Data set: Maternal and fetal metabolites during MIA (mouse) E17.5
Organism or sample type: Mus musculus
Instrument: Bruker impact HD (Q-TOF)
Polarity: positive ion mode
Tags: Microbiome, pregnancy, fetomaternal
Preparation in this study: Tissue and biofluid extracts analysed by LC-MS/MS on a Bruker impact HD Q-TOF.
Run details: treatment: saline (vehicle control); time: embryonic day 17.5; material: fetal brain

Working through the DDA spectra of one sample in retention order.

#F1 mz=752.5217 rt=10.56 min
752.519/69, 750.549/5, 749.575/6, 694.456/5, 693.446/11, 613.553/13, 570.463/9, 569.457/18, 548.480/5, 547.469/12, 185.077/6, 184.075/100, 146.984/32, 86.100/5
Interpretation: Composition C40H76NNaO8P+; not identified further. Likely class: Glycerophospholipids.
Peak formulas, by exact mass: 146.984: C2H5NaO4P+ | 570.463: C31H66NNaO4P+ | 693.446: C37H67NaO8P+ (C3H9N lost) | 752.519: C40H76NNaO8P+ (precursor)

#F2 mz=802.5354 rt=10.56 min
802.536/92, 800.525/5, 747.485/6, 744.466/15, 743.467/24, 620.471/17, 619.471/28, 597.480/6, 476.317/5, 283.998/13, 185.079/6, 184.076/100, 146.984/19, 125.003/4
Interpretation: Composition C44H78NNaO8P+; not identified further. Likely class: Glycerophospholipids.
Peak formulas, by exact mass: 146.984: C2H5NaO4P+ | 743.467: C41H69NaO8P+ (C3H9N lost) | 744.466: C40H68NNaO8P+ (C4H10 lost) | 802.536: C44H78NNaO8P+ (precursor)

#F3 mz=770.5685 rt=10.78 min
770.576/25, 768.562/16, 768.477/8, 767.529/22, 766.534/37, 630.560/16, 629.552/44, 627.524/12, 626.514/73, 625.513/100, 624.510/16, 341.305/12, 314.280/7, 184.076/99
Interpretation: Composition C43H81NO8P+; not identified further. Likely class: Glycerophospholipids.
Peak formulas, by exact mass: 184.076: C12H10NO+ | 341.305: C21H41O3+ | 629.552: C41H73O4+ | 630.560: C37H77NO4P+ | 770.576: C43H81NO8P+ (precursor)

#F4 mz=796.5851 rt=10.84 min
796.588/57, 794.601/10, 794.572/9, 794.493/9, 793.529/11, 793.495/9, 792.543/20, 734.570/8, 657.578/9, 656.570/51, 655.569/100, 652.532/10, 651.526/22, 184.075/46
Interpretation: Composition C45H83NO8P+; not identified further. Likely class: Glycerophospholipids.
Peak formulas, by exact mass: 184.075: C5H15NO4P+ | 655.569: C43H75O4+ | 796.588: C45H83NO8P+ (precursor)

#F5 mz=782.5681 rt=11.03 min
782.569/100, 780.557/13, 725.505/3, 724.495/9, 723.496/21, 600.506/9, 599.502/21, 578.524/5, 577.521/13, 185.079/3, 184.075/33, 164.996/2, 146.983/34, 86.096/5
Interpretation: Composition C42H82NNaO8P+; not identified further. Likely class: Glycerophospholipids.
Peak formulas, by exact mass: 86.096: C5H12N+ | 146.983: C2H5NaO4P+ | 723.496: C39H73NaO8P+ (C3H9N lost) | 724.495: C38H72NNaO8P+ (C4H10 lost) | 782.569: C42H82NNaO8P+ (precursor)

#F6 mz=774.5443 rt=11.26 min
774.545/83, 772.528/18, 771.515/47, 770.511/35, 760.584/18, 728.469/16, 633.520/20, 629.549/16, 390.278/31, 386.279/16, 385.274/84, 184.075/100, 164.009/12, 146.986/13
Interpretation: Composition C45H77NO7P+; not identified further. Likely class: Glycerophospholipids.
Peak formulas, by exact mass: 146.986: C4H4O4P+ | 184.075: C5H15NO4P+ | 774.545: C45H77NO7P+ (precursor)

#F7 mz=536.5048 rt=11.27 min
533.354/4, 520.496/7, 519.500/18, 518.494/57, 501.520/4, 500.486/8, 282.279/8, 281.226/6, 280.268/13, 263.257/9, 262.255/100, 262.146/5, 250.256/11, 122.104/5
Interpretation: Ion C34H66NO3+, likely [M+H]+ of C34H65NO3; structure open.
Peak formulas, by exact mass: 250.256: C17H32N+ | 262.255: C18H32N+ | 280.268: C18H34NO+ | 282.279: C18H36NO+ | 500.486: C34H62NO+ (2 H2O lost) | 518.494: C34H64NO2+ (H2O lost)

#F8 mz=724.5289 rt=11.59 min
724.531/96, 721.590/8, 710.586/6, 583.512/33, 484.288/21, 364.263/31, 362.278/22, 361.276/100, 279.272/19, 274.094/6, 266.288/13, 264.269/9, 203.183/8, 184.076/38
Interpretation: Composition C41H75NO7P+; not identified further. Likely class: Glycerophospholipids.
Peak formulas, by exact mass: 264.269: C18H34N+ | 266.288: C18H36N+ | 279.272: C19H35O+ | 361.276: C23H37O3+ | 484.288: C25H43NO6P+ | 583.512: C39H67O3+ | 724.531: C41H75NO7P+ (precursor)

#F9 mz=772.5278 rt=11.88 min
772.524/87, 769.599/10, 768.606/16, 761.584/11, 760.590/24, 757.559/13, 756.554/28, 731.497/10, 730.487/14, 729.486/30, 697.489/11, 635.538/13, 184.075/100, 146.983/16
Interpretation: Composition C43H76NNaO7P+; not identified further. Another ion of the same compound would help confirm this.
Peak formulas, by exact mass: 146.983: C2H5NaO4P+ | 729.486: C41H71NaO7P+ (C2H5N lost) | 731.497: C41H73NaO7P+ (C2H3N lost) | 772.524: C43H76NNaO7P+ (precursor)

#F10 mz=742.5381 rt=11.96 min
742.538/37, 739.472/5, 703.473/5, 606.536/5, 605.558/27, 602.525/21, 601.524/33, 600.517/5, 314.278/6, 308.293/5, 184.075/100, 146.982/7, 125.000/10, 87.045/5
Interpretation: Composition C41H77NO8P+; not identified further. Likely class: Glycerophospholipids.
Peak formulas, by exact mass: 87.045: C4H7O2+ | 125.000: C2H6O4P+ | 184.075: C5H15NO4P+ | 600.517: C35H71NO4P+ | 601.524: C39H69O4+ | 605.558: C39H73O4+ | 742.538: C41H77NO8P+ (precursor)

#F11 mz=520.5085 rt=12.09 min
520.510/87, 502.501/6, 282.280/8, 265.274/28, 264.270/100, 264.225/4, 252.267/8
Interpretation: Composition C34H66NO2+; not identified further. Likely class: Sphingolipids.
Peak formulas, by exact mass: 264.270: C18H34N+ | 282.280: C18H36NO+ | 502.501: C34H64NO+ (H2O lost) | 520.510: C34H66NO2+ (precursor)

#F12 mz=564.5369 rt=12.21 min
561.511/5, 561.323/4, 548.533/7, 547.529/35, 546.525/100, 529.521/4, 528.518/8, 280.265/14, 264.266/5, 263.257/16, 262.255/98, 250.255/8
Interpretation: Ion C36H70NO3+, likely [M+H]+ of C36H69NO3; structure open.
Peak formulas, by exact mass: 250.255: C17H32N+ | 262.255: C18H32N+ | 280.265: C18H34NO+ | 528.518: C36H66NO+ (2 H2O lost) | 546.525: C36H68NO2+ (H2O lost)

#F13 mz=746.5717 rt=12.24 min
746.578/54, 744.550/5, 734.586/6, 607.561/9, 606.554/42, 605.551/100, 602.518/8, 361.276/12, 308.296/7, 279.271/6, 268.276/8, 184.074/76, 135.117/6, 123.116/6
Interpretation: Composition C41H81NO8P+; not identified further. Likely class: Glycerophospholipids.
Peak formulas, by exact mass: 135.117: C10H15+ | 184.074: C5H15NO4P+ | 279.271: C19H35O+ | 308.296: C20H38NO+ | 361.276: C23H37O3+ | 602.518: C38H68NO4+ | 605.551: C39H73O4+ | 746.578: C41H81NO8P+ (precursor)

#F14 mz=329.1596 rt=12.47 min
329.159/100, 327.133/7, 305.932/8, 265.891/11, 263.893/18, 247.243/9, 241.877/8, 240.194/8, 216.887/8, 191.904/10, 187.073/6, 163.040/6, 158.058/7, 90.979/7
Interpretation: No annotation.

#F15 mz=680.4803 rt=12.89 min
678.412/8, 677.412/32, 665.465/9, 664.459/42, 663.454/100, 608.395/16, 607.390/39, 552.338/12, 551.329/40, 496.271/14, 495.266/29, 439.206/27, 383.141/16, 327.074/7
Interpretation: Composition C42H67NO4P+; not identified further. Likely class: Organic phosphoric acids and derivatives.
Peak formulas, by exact mass: 383.141: C22H24O4P+ | 439.206: C26H32O4P+ | 495.266: C30H40O4P+ | 551.329: C34H48O4P+ | 607.390: C38H56O4P+ (C4H11N lost) | 663.454: C42H64O4P+ (NH3 lost)

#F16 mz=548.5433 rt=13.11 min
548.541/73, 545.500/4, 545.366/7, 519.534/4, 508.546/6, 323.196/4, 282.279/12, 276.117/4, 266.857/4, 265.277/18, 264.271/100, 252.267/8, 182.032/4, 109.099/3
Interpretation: Ion formula probably C36H70NO2+. Another ion of the same compound would help confirm this.
Peak formulas, by exact mass: 264.271: C18H34N+ | 282.279: C18H36NO+ | 548.541: C36H70NO2+ (precursor)

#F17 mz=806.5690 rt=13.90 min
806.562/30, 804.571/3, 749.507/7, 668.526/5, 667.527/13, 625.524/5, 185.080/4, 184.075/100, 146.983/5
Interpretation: Ion C46H81NO8P+, likely [M+H]+ of C46H80NO8P; structure open. Likely class: Glycerophospholipids.
Peak formulas, by exact mass: 184.075: C5H15NO4P+

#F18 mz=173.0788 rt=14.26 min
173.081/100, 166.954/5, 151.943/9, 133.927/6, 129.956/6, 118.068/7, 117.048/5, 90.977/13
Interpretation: No annotation.

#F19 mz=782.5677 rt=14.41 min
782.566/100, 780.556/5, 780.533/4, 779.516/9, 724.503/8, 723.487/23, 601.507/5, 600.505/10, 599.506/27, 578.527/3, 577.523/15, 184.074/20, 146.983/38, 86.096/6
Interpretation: [M+Na]+ of PC 34:1, C42H82NO8P.
Peak formulas, by exact mass: 86.096: C5H12N+ | 146.983: C2H5NaO4P+ | 782.566: C42H82NNaO8P+ (precursor)
